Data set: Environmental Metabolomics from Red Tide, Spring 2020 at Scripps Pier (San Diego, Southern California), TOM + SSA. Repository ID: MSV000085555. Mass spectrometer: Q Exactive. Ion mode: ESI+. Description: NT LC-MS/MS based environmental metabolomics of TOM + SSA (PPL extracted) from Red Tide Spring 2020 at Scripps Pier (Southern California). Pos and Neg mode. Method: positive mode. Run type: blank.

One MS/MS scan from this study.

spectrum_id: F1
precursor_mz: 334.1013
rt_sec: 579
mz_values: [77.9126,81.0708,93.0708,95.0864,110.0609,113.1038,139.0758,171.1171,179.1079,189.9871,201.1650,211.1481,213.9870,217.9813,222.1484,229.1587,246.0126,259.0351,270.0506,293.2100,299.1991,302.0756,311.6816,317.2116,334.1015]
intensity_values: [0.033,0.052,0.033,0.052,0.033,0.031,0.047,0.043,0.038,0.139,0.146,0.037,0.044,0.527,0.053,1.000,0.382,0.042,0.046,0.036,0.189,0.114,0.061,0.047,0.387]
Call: Not annotated.
